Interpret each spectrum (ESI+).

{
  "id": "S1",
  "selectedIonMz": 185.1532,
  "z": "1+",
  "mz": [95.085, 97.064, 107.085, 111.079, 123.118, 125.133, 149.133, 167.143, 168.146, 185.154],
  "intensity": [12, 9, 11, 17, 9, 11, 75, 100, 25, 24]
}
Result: Composition C11H21O2+; not identified further. Class: Lactones. Estimated probability 1.00. tR 5.7 min.
Assigned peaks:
  185.154 C11H21O2+ (precursor)
  167.143 C11H19O+ (H2O lost)
  149.133 C11H17+ (2 H2O lost)
  125.133 C9H17+ (C2H4O2 lost)
  123.118 C9H15+ (C2H6O2 lost)
  111.079 C7H11O+ (C4H10O lost)
  107.085 C8H11+ (C3H10O2 lost)
  97.064 C6H9O+ (C5H12O lost)
  95.085 C7H11+ (C4H10O2 lost)

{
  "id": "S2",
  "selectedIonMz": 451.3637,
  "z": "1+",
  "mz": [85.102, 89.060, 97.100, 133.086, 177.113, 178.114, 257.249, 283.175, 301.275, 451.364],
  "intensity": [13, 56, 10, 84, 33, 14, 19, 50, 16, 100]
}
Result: Composition C24H51O7+; not identified further. Estimated probability 1.00. tR 6.3 min.
Assigned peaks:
  451.364 C24H51O7+ (precursor)
  301.275 C18H37O3+ (C6H14O4 lost)
  283.175 C12H27O7+ (C12H24 lost)
  257.249 C16H33O2+ (C8H18O5 lost)
  85.102 C6H13+

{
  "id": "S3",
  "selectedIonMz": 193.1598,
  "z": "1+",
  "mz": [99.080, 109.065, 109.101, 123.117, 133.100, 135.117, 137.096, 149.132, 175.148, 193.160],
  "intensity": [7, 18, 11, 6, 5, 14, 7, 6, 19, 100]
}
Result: Composition C13H21O+; not identified further. Estimated probability 1.00. tR 6.0 min.
Candidates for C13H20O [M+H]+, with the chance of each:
  0.39 Ionone, CC(=O)C=CC1C(C)=CCCC1(C)C
  0.10 pseudoionone, CC(=O)C=CC=C(C)CCC=C(C)C
  0.04 7-methyl-4-propan-2-yl-1,3,3a,4,5,7a-hexahydroinden-2-one, CC1=CCC(C(C)C)C2CC(=O)CC12
  0.47 not listed
Assigned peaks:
  193.160 C13H21O+ (precursor)
  175.148 C13H19+ (H2O lost)
  149.132 C11H17+ (C2H4O lost)
  137.096 C9H13O+ (C4H8 lost)
  135.117 C10H15+ (C3H6O lost)
  133.100 C10H13+ (C3H8O lost)
  123.117 C9H15+ (C4H6O lost)
  109.101 C8H13+ (C5H8O lost)
  109.065 C7H9O+ (C6H12 lost)
  99.080 C6H11O+ (C7H10 lost)

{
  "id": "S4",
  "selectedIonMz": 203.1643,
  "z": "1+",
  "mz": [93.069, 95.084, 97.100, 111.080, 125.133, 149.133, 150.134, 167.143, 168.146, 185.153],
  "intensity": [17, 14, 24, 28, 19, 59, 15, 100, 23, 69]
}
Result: Ion C11H23O3+, likely [M+H]+ of C11H22O3; structure open. Estimated probability 0.96. tR 4.6 min.
Candidates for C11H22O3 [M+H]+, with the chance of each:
  0.17 3S-hydroxy-undecanoic acid, CCCCCCCCC(O)CC(=O)O
  0.03 4-hydroxy-undecanoic acid, CCCCCCCC(O)CCC(=O)O
  0.80 not listed
Assigned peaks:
  185.153 C11H21O2+ (H2O lost)
  167.143 C11H19O+ (2 H2O lost)
  149.133 C11H17+ (3 H2O lost)
  125.133 C9H17+ (C2H6O3 lost)
  111.080 C7H11O+ (C4H12O2 lost)
  97.100 C7H13+ (C4H10O3 lost)
  95.084 C7H11+ (C4H12O3 lost)
  93.069 C7H9+ (C4H14O3 lost)

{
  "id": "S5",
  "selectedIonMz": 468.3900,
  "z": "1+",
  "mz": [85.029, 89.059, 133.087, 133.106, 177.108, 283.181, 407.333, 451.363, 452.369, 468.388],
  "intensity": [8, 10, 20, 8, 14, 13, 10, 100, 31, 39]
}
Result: Composition C24H54NO7+; not identified further. This ion alone may not settle the call. Estimated probability 0.97. tR 6.2 min.
Assigned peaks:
  468.388 C24H54NO7+ (precursor)
  451.363 C24H51O7+ (NH3 lost)
  407.333 C22H47O6+ (C2H7NO lost)
  85.029 C4H5O2+

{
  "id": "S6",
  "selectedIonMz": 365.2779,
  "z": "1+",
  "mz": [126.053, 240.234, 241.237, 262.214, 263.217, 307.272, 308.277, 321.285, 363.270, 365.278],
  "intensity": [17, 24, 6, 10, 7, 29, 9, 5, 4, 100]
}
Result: [M+Na]+ of C19H38N2O3: Lauramidopropyl betaine, CCCCCCCCCCCC(=O)NCCC[N+](C)(C)CC(=O)[O-], or an isomer much like it. Estimated probability 0.91. tR 4.8 min.
Candidates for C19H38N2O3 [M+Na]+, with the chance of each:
  0.91 Lauramidopropyl betaine, CCCCCCCCCCCC(=O)NCCC[N+](C)(C)CC(=O)[O-]
  0.09 not listed
Assigned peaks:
  365.278 C19H38N2NaO3+ (precursor)
  321.285 C18H38N2NaO+ (CO2 lost)
  240.234 C15H30NO+ (C4H8NNaO2 lost)
  126.053 C4H9NNaO2+

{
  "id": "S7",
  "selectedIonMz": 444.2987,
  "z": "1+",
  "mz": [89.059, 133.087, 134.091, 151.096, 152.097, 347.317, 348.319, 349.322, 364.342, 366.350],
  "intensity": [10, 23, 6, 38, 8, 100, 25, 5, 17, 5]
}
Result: Composition C20H46NO7S+; not identified further. Estimated probability 0.98. tR 6.8 min.
Assigned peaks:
  347.317 C20H43O4+ (H3NO3S lost)
  151.096 C6H15O4+
  89.059 C4H9O2+

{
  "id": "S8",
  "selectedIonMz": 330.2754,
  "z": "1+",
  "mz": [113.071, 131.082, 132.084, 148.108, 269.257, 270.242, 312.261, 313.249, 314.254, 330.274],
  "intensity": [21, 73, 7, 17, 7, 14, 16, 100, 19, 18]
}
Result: Ion C17H36N3O3+, likely [M+H]+ of C17H35N3O3; structure open. Class: Fatty Acyls. Estimated probability 0.99. tR 5.0 min.
Candidates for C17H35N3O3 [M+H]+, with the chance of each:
  0.19 CCCCCCCCCCCC(=O)N(CCO)CCNC(N)=O (in silico)
  0.81 not listed
Assigned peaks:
  330.274 C17H36N3O3+ (precursor)
  313.249 C17H33N2O3+ (NH3 lost)
  270.242 C16H32NO2+ (CH4N2O lost)
  269.257 C16H33N2O+ (CH3NO2 lost)
  148.108 C5H14N3O2+ (C12H22O lost)
  131.082 C5H11N2O2+ (C12H25NO lost)
  113.071 C5H9N2O+

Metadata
Study organism: Homo sapiens
Mass spectrometer: maXis
Method: UPLC-Q-TOF maXis positive mode
Material: personal beauty product
Data set: Personal Beauty products used during T0 and T7-T9
